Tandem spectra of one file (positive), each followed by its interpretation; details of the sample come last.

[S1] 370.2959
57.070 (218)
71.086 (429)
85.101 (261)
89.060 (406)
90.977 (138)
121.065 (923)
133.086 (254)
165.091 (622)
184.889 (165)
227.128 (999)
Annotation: Composition C21H40NO4+; not identified further. Class: Phenol ethers. (p = 1.00). It comes off at 5.7 min.
Fragment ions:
- 57.070 C4H9+
- 71.086 C5H11+
- 85.101 C6H13+
- 121.065 C8H9O+
- 165.091 C10H13O2+
- 227.128 C12H19O4+

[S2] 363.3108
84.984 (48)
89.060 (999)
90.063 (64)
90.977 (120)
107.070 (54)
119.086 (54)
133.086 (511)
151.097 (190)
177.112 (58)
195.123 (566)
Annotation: Ion C20H43O5+, likely [M+H]+ of C20H42O5; structure open. Class: Organooxygen compounds. (p = 0.96). It comes off at 5.8 min.
Candidates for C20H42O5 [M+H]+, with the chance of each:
- 3,6,9,12-Tetraoxatetracosan-1-ol, CCCCCCCCCCCCOCCOCCOCCOCCO (0.30)
- 2-[2-[2-[2-(3-methylundecoxy)ethoxy]ethoxy]ethoxy]ethanol, CCCCCCCCC(C)CCOCCOCCOCCOCCO (0.03)
- 2-[2-[2-(2-dodecan-2-yloxyethoxy)ethoxy]ethoxy]ethanol, CCCCCCCCCCC(C)OCCOCCOCCOCCO (0.03)
- other (0.64)
Fragment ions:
- 107.070 C4H11O3+
- 119.086 C9H11+
- 151.097 C6H15O4+
- 195.123 C8H19O5+

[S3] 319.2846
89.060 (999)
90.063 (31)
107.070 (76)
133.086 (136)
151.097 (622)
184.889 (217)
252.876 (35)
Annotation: Formula C18H38O4, ion [M+H]+. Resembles Triethylene Glycol Monododecyl Ether (CCCCCCCCCCCCOCCOCCOCCO) but not peak for peak; possibly an isomer. The spectrum does not place double bonds or branches. It comes off at 5.8 min.
Fragment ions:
- 107.070 C4H11O3+
- 151.097 C6H15O4+

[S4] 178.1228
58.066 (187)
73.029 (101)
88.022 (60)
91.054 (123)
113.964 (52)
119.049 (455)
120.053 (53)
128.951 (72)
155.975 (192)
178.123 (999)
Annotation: Composition C11H16NO+; not identified further. (p = 1.00). It comes off at 5.8 min.
Candidates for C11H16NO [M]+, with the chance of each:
- trimethyl(phenacyl)azanium, C[N+](C)(C)CC(=O)c1ccccc1 (0.40)
- (2-formylphenyl)methyl-trimethylazanium, C[N+](C)(C)Cc1ccccc1C=O (0.14)
- (3-formylphenyl)methyl-trimethylazanium, C[N+](C)(C)Cc1cccc(C=O)c1 (0.10)
- (4-formylphenyl)methyl-trimethylazanium, C[N+](C)(C)Cc1ccc(C=O)cc1 (0.03)
- other (0.33)
Fragment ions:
- 58.066 C3H8N+
- 91.054 C7H7+ (loss of C4H9NO)
- 119.049 C8H7O+ (loss of C3H9N)
- 178.123 C11H16NO+ (precursor)

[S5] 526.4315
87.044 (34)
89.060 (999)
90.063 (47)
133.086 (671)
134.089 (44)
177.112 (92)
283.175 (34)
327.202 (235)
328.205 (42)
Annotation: Ion C27H60NO8+, likely [M+NH4]+ of C27H56O8; structure open. Class: Organooxygen compounds. (p = 0.99). It comes off at 6.0 min.
Candidates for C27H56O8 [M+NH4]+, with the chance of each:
- CCCCCCCCCCCCCOCCOCCOCCOCCOCCOCCOCCO (0.19)
- CCCCCCCCCCCC(C)OCCOCCOCCOCCOCCOCCOCCO (in silico) (0.10)
- other (0.71)
Fragment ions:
- 327.202 C14H31O8+

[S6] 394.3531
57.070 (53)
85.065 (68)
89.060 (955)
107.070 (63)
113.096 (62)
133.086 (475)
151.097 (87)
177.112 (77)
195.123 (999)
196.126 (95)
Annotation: Ion C21H48NO5+, likely [M+NH4]+ of C21H44O5; structure open. (p = 0.98). It comes off at 6.1 min.
Candidates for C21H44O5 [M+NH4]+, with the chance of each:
- 2-[2-[2-(2-tridecoxyethoxy)ethoxy]ethoxy]ethanol, CCCCCCCCCCCCCOCCOCCOCCOCCO (0.13)
- 2-[2-[2-(2-tridecan-7-yloxyethoxy)ethoxy]ethoxy]ethanol, CCCCCCC(CCCCCC)OCCOCCOCCOCCO (0.06)
- CCCCCCCCCCCC(C)OCCOCCOCCOCCO (in silico) (0.04)
- other (0.77)
Fragment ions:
- 57.070 C4H9+
- 85.065 C5H9O+
- 107.070 C4H11O3+
- 113.096 C7H13O+
- 151.097 C6H15O4+
- 195.123 C8H19O5+

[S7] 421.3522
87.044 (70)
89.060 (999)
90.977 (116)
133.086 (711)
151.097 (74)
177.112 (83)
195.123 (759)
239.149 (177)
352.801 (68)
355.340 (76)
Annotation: Ion C23H49O6+, likely [M+H]+ of C23H48O6; structure open. (p = 0.95). It comes off at 6.1 min.
Candidates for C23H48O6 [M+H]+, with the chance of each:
- 2-[2-[2-[2-(2-tridecoxyethoxy)ethoxy]ethoxy]ethoxy]ethanol, CCCCCCCCCCCCCOCCOCCOCCOCCOCCO (0.16)
- CCCCCCCCCCCC(C)OCCOCCOCCOCCOCCO (in silico) (0.08)
- other (0.76)
Fragment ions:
- 87.044 C4H7O2+
- 151.097 C6H15O4+
- 195.123 C8H19O5+
- 239.149 C10H23O6+

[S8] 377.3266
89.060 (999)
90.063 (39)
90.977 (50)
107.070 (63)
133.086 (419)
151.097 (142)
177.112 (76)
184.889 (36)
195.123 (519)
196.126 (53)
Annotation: Ion C21H45O5+, likely [M+H]+ of C21H44O5; structure open. Class: Organooxygen compounds. (p = 0.99). It comes off at 6.1 min.
Candidates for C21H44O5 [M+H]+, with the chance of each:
- 2-[2-[2-(2-tridecoxyethoxy)ethoxy]ethoxy]ethanol, CCCCCCCCCCCCCOCCOCCOCCOCCO (0.46)
- 2-[2-[2-[2-(11-methyldodecoxy)ethoxy]ethoxy]ethoxy]ethanol, CC(C)CCCCCCCCCCOCCOCCOCCOCCO (0.03)
- other (0.51)
Fragment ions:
- 107.070 C4H11O3+
- 151.097 C6H15O4+
- 195.123 C8H19O5+

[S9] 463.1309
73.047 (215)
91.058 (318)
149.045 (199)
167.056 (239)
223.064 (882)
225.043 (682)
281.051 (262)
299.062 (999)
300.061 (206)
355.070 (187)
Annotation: C23H25F3N2O5S, [M+H-2H2O]+, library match (level 2). SMILES CC1CN(c2ccc(OC(F)(F)F)cc2)CC(C)N1S(=O)(=O)c1cccc2c1CC(C(=O)O)C2. It comes off at 6.2 min.
Fragment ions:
- 91.058 C4H11S+
- 299.062 C16H9F2N2O2+
- 355.070 C19H10F3N2O2+

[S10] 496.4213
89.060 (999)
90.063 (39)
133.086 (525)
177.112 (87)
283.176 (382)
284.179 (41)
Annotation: Ion C26H58NO7+, likely [M+NH4]+ of C26H54O7; structure open. Class: Organooxygen compounds. (p = 0.91). It comes off at 6.4 min.
Candidates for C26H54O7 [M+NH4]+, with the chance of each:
- 3,6,9,12,15,18-Hexaoxadotriacontan-1-ol, CCCCCCCCCCCCCCOCCOCCOCCOCCOCCOCCO (0.30)
- CCCCCCCCCCCCC(C)OCCOCCOCCOCCOCCOCCO (in silico) (0.07)
- other (0.63)
Fragment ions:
- 283.176 C12H27O7+

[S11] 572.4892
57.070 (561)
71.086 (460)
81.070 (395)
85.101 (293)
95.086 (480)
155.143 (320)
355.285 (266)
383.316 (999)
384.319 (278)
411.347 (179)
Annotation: [M+NH4]+ of TG 30:0, C33H62O6 (rule-based lipid annotation). It comes off at 6.4 min.
Fragment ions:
- 57.070 C4H9+
- 71.086 C5H11+
- 81.070 C6H9+
- 85.101 C6H13+
- 95.086 C7H11+
- 155.143 C10H19O+
- 355.285 C21H39O4+
- 383.316 C23H43O4+
- 411.347 C25H47O4+

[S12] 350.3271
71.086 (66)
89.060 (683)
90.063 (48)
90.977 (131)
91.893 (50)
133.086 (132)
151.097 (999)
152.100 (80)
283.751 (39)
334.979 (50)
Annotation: Ion C19H44NO4+, likely [M+NH4]+ of C19H40O4; structure open. Class: Organooxygen compounds. (p = 0.94). It comes off at 6.4 min.
Candidates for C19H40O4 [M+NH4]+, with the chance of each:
- 2-[2-(2-tridecoxyethoxy)ethoxy]ethanol, CCCCCCCCCCCCCOCCOCCOCCO (0.50)
- 2-[2-(2-tridecan-2-yloxyethoxy)ethoxy]ethanol, CCCCCCCCCCCC(C)OCCOCCOCCO (0.09)
- other (0.41)
Fragment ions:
- 71.086 C5H11+
- 151.097 C6H15O4+

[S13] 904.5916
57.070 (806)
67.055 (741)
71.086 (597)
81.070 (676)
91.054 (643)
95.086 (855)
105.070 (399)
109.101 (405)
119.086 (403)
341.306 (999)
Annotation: [M+NH4]+ of PI 38:4, C47H83O13P. (p = 0.92). It comes off at 6.4 min.
Fragment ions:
- 57.070 C4H9+
- 67.055 C5H7+
- 71.086 C5H11+
- 81.070 C6H9+
- 91.054 C7H7+
- 95.086 C7H11+
- 105.070 C8H9+
- 109.101 C8H13+
- 119.086 C9H11+
- 341.306 C21H41O3+

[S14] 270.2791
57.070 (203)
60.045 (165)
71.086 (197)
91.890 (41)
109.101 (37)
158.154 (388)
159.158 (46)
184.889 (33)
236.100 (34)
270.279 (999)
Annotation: Ion C17H36NO+, likely [M+H]+ of C17H35NO; structure open. (p = 0.93). It comes off at 6.5 min.
Candidates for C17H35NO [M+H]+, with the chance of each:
- N,N-bis(2-ethylhexyl)formamide, CCCCC(CC)CN(C=O)CC(CC)CCCC (0.28)
- N,N-dioctylformamide, CCCCCCCCN(C=O)CCCCCCCC (0.06)
- N-octylnonanamide, CCCCCCCCNC(=O)CCCCCCCC (0.04)
- other (0.62)
Fragment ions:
- 57.070 C4H9+
- 60.045 C2H6NO+
- 71.086 C5H11+
- 109.101 C8H13+
- 158.154 C9H20NO+
- 270.279 C17H36NO+ (precursor)

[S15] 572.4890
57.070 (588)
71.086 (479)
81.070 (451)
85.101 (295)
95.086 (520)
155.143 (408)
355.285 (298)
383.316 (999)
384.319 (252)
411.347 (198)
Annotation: Level 3: TG 30:0 | C33H62O6 | [M+NH4]+. It comes off at 6.8 min.
Fragment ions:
- 57.070 C4H9+
- 71.086 C5H11+
- 81.070 C6H9+
- 85.101 C6H13+
- 95.086 C7H11+
- 155.143 C10H19O+
- 355.285 C21H39O4+
- 383.316 C23H43O4+
- 411.347 C25H47O4+

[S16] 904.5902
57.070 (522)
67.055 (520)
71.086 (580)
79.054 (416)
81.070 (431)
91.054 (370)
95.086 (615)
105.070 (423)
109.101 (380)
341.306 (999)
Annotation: [M+NH4]+ of PI 38:4, C47H83O13P. (p = 0.92). It comes off at 6.8 min.
Fragment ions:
- 57.070 C4H9+
- 67.055 C5H7+
- 71.086 C5H11+
- 79.054 C6H7+
- 81.070 C6H9+
- 91.054 C7H7+
- 95.086 C7H11+
- 105.070 C8H9+
- 109.101 C8H13+
- 341.306 C21H41O3+

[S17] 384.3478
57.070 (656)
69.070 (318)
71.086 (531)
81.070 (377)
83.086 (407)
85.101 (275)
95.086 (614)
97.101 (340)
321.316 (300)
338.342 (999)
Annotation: Ion C23H46NO3+, likely [M+H]+ of C23H45NO3; structure open. (p = 0.96). It comes off at 6.8 min.
Fragment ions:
- 57.070 C4H9+
- 69.070 C5H9+
- 71.086 C5H11+
- 81.070 C6H9+
- 83.086 C6H11+
- 85.101 C6H13+
- 95.086 C7H11+
- 97.101 C7H13+
- 321.316 C22H41O+ (loss of CH5NO2)
- 338.342 C22H44NO+ (loss of CH2O2)

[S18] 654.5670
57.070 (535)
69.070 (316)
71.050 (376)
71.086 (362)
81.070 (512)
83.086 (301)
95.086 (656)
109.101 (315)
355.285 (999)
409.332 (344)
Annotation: Lipid: TG 36:1 (C39H72O6, [M+NH4]+). It comes off at 6.9 min.
Fragment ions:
- 57.070 C4H9+
- 69.070 C5H9+
- 71.050 C4H7O+
- 71.086 C5H11+
- 81.070 C6H9+
- 83.086 C6H11+
- 95.086 C7H11+
- 109.101 C8H13+
- 355.285 C21H39O4+
- 409.332 C25H45O4+

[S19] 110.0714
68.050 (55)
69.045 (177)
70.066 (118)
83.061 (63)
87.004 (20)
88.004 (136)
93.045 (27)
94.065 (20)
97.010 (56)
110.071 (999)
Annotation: Composition C5H8N3+; not identified further. (p = 1.00). It comes off at 7.0 min.
Fragment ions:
- 68.050 C4H6N+ (loss of CH2N2)
- 69.045 C3H5N2+ (loss of C2H3N)
- 70.066 C4H8N+ (loss of CN2)
- 83.061 C4H7N2+ (loss of HCN)
- 93.045 C5H5N2+ (loss of NH3)
- 110.071 C5H8N3+ (precursor)

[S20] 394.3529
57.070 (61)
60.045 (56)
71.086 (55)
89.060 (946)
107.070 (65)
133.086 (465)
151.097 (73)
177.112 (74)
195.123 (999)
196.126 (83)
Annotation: Ion C21H48NO5+, likely [M+NH4]+ of C21H44O5; structure open. Class: Organooxygen compounds. (p = 0.97). It comes off at 7.0 min.
Candidates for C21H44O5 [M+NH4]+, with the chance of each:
- 2-[2-[2-(2-tridecoxyethoxy)ethoxy]ethoxy]ethanol, CCCCCCCCCCCCCOCCOCCOCCOCCO (0.13)
- 2-[2-[2-(2-tridecan-7-yloxyethoxy)ethoxy]ethoxy]ethanol, CCCCCCC(CCCCCC)OCCOCCOCCOCCO (0.06)
- CCCCCCCCCCCC(C)OCCOCCOCCOCCO (in silico) (0.04)
- other (0.77)
Fragment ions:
- 57.070 C4H9+
- 71.086 C5H11+
- 107.070 C4H11O3+
- 151.097 C6H15O4+
- 195.123 C8H19O5+

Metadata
Mass spectrometer: Q Exactive
Study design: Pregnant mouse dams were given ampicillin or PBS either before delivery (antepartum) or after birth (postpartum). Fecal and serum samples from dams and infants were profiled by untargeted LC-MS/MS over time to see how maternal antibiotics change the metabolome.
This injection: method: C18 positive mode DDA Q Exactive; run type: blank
Title: Maternal Infant Mouse Antibiotics
